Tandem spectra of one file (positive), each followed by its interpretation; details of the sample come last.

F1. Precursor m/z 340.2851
strong (>30%): 298.275 [C18H36NO2+ loss of C2H2O] 340.286 [C20H38NO3+ (precursor)]
medium (5-30%): 57.071 [C4H9+] 60.045 [C2H6NO+] 67.055 [C5H7+] 69.070 [C5H9+] 81.070 [C6H9+] 83.086 [C6H11+] 97.102 [C7H13+] 121.101 [C9H13+] 142.159 [C9H20N+ loss of C11H18O3] 263.238 280.265 [C18H34NO+ loss of C2H4O2] 322.275 [C20H36NO2+ loss of H2O]
Interpretation: The ion is C20H38NO3+. Retention 6.1 min.

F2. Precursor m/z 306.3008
strong (>30%): 57.070 [C4H9+] 71.086 [C5H11+] 89.060 107.070 [C4H11O3+ loss of C13H29N]
medium (5-30%): 56.048 85.102 [C6H13+] 203.865 289.273 [C17H37O3+ loss of NH3]
Interpretation: Likely formula C17H36O3 ([M+NH4]+, ion C17H40NO3+). Retention 6.3 min.

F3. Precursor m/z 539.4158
strong (>30%): 89.060 [C4H9O2+] 133.086 [C6H13O3+]
medium (5-30%): 57.070 [C4H9+] 71.086 [C5H11+] 73.065 [C4H9O+] 85.101 [C6H13+] 177.112 [C8H17O4+]
weak (<5%): 87.044 91.890 95.085 97.101 99.117 117.091 [C6H13O2+] 257.251
Interpretation: The ion is C28H59O9+. Likely class: Organooxygen compounds. Retention 5.9 min.

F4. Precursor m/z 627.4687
strong (>30%): 89.060 [C4H9O2+] 133.086 [C6H13O3+]
medium (5-30%): 57.070 [C4H9+] 62.012 71.086 [C5H11+] 73.065 [C4H9O+] 85.102 [C6H13+] 91.893 177.112 [C8H17O4+] 201.124 276.735 464.389 478.695 515.373
Interpretation: Likely formula C32H66O11 ([M+H]+, ion C32H67O11+). Likely class: Organooxygen compounds. Retention 5.8 min.
Ranked candidates for C32H66O11 [M+H]+: CCCCCCCCCCCCOCCOCCOCCOCCOCCOCCOCCOCCOCCOCCO: 0.50 | CC(C)CC(C)CC(CC(C)C)OCCOCCOCCOCCOCCOCCOCCOCCOCCOCCO: 0.05 | none of these: 0.45

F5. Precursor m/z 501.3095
strong (>30%): 89.060 [C4H9O2+] 133.086 [C6H13O3+]
medium (5-30%): 57.070 [C4H9+] 71.086 [C5H11+] 85.101 [C6H13+] 97.101 [C7H13+] 177.112 [C8H17O4+] 239.149 [C10H23O6+] 421.352 [C23H49O6+ loss of SO3]
weak (<5%): 69.070 73.065 83.086 151.097 [C6H15O4+] 271.262
Interpretation: Likely formula C23H48O9S ([M+H]+, ion C23H49O9S+). Likely class: Organic sulfuric acids and derivatives. Retention 5.5 min.
Ranked candidates for C23H48O9S [M+H]+: CCCCCCCCCCCCCOCCOCCOCCOCCOCCOS(=O)(=O)O: 0.30 | none of these: 0.70

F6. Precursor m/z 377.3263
strong (>30%): 57.070 [C4H9+] 71.086 [C5H11+] 85.101 [C6H13+] 89.060 133.086 195.123 [C8H19O5+ loss of C13H26]
medium (5-30%): 107.071 [C4H11O3+] 121.101 [C9H13+] 177.112 213.009 303.042 312.908 312.940 377.325 [C21H45O5+ (precursor)]
Interpretation: The ion is C21H45O5+. Likely class: Organooxygen compounds. Retention 5.9 min.

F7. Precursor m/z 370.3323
strong (>30%): 88.076 [C4H10NO+] 106.086 [C4H12NO2+]
medium (5-30%): 70.066 [C4H8N+] 309.279 [C20H37O2+ loss of C2H7NO] 370.332 [C22H44NO3+ (precursor)]
weak (<5%): 69.070 91.890 95.086 352.323
Interpretation: C22H43NO3, [M+H]+: FA 18:1 amide of diethanolamine or an isomer (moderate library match). The chain is known only by its carbons and double bonds. Retention 6.1 min.

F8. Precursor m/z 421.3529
strong (>30%): 89.060 133.086
medium (5-30%): 57.070 [C4H9+] 71.086 [C5H11+] 85.101 [C6H13+] 177.112 239.149 [C10H23O6+ loss of C13H26]
weak (<5%): 69.070 [C5H9+] 73.065 [C4H9O+] 91.891 97.101 [C7H13+] 107.070 111.117 [C8H15+] 151.097 [C6H15O4+]
Interpretation: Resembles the [M+H]+ spectrum of Laureth-5 (CCCCCCCCCCCCOCCOCCOCCOCCOCCO, m/z 407.3367); the precursor differs by +CH2. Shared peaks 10, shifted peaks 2. Likely C23H48O6, observed as [M+H]+. Likely change: one more CH2 (methylated form or homolog). Treat the relationship as a lead only. Retention 6.2 min.

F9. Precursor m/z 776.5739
strong (>30%): 89.060 [C4H9O2+] 133.086 [C6H13O3+]
medium (5-30%): 57.070 [C4H9+] 71.086 [C5H11+] 73.065 [C4H9O+] 85.101 [C6H13+] 87.044 [C4H7O2+] 117.091 [C6H13O2+] 177.112 [C8H17O4+]
weak (<5%): 91.889 97.101 107.071 131.070 [C6H11O3+] 733.096
Interpretation: Likely formula C38H78O14 ([M+NH4]+, ion C38H82NO14+). Retention 5.7 min.
Ranked candidates for C38H78O14 [M+NH4]+: CCCCCCCCCCCCOCCOCCOCCOCCOCCOCCOCCOCCOCCOCCOCCOCCOCCO: 0.47 | none of these: 0.53

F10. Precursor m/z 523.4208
strong (>30%): 89.060 133.086
medium (5-30%): 57.070 [C4H9+] 71.086 [C5H11+] 85.102 [C6H13+] 177.113 197.151 260.043
weak (<5%): 58.076
Interpretation: The ion is C28H59O8+. Likely class: Organooxygen compounds. Retention 6.5 min.

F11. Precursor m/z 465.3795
strong (>30%): 89.060 133.086
medium (5-30%): 57.070 [C4H9+] 71.086 [C5H11+] 85.101 [C6H13+] 97.101 [C7H13+] 177.112
weak (<5%): 69.071 73.065 [C4H9O+] 81.070 [C6H9+] 83.086 [C6H11+] 95.086 [C7H11+] 283.175 375.972
Interpretation: Likely formula C25H52O7 ([M+H]+, ion C25H53O7+). Retention 5.6 min.
Ranked candidates for C25H52O7 [M+H]+: CCCCCCCCCCCCCOCCOCCOCCOCCOCCOCCO: 0.30 | CC(C)CCCCCCCCCCOCCOCCOCCOCCOCCOCCO: 0.12 | none of these: 0.58

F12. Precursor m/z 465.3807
strong (>30%): 89.060 133.086
medium (5-30%): 57.070 [C4H9+] 71.086 [C5H11+] 73.065 [C4H9O+] 85.101 [C6H13+] 87.045 [C4H7O2+] 283.180 293.239 312.898 312.932
Interpretation: Likely formula C25H52O7 ([M+H]+, ion C25H53O7+). Likely class: Organooxygen compounds. Retention 6.2 min.
Ranked candidates for C25H52O7 [M+H]+: CCCCCCCCCCCCCOCCOCCOCCOCCOCCOCCO: 0.30 | CC(C)CCCCCCCCCCOCCOCCOCCOCCOCCOCCO: 0.12 | none of these: 0.58

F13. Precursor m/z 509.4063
strong (>30%): 57.070 [C4H9+] 89.060 133.086
medium (5-30%): 71.086 [C5H11+] 73.065 [C4H9O+] 85.101 [C6H13+] 87.044 [C4H7O2+] 114.153 125.097 [C8H13O+] 177.112 312.921 312.956 318.774 483.842
Interpretation: Likely formula C27H56O8 ([M+H]+, ion C27H57O8+). Likely class: Organooxygen compounds. Retention 5.6 min.
Ranked candidates for C27H56O8 [M+H]+: CCCCCCCCCCCCCOCCOCCOCCOCCOCCOCCOCCO: 0.30 | CC(C)CCCCCCCCCCOCCOCCOCCOCCOCCOCCOCCO: 0.10 | none of these: 0.60

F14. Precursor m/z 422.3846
strong (>30%): 89.060 133.086
medium (5-30%): 57.070 [C4H9+] 71.086 [C5H11+] 85.101 [C6H13+] 97.101 [C7H13+] 107.070 [C4H11O3+] 151.097 [C6H15O4+] 195.123 [C8H19O5+] 312.869 312.905 405.359 [C23H49O5+ loss of NH3]
weak (<5%): 325.059
Interpretation: Likely formula C23H48O5 ([M+NH4]+, ion C23H52NO5+). Retention 6.8 min.
Ranked candidates for C23H48O5 [M+NH4]+: 2-[2-[2-(2-pentadecoxyethoxy)ethoxy]ethoxy]ethanol, CCCCCCCCCCCCCCCOCCOCCOCCOCCO: 0.57 | none of these: 0.43

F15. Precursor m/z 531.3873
strong (>30%): 531.388 [C27H56NaO8+ (precursor)]
medium (5-30%): 57.070 [C4H9+] 83.086 [C6H11+] 91.890 125.096 [C8H13O+] 133.102 [C10H13+] 189.113 [C9H17O4+] 189.164 [C14H21+]
weak (<5%): 59.075 189.979 225.846
Interpretation: Likely formula C27H56O8 ([M+Na]+, ion C27H56NaO8+). Another ion of the same compound would help confirm this. Retention 5.6 min.

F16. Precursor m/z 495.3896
strong (>30%): 57.070 [C4H9+] 89.060 [C4H9O2+] 133.086 [C6H13O3+]
medium (5-30%): 71.086 [C5H11+] 73.065 [C4H9O+] 85.101 [C6H13+] 257.044 312.905 312.937 413.324 415.329
weak (<5%): 50.053 83.085 [C6H11+]
Interpretation: Likely formula C26H54O8 ([M+H]+, ion C26H55O8+). Likely class: Organooxygen compounds. Retention 5.9 min.
Ranked candidates for C26H54O8 [M+H]+: Dodecylheptaglycol, CCCCCCCCCCCCOCCOCCOCCOCCOCCOCCOCCO: 0.50 | none of these: 0.50

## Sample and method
Source: Homo sapiens
Acquired on: Q Exactive
Study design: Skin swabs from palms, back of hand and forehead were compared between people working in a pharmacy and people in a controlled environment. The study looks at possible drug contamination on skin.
This injection: material: skin swab
Study: Pharm vs Control Skin study
MassIVE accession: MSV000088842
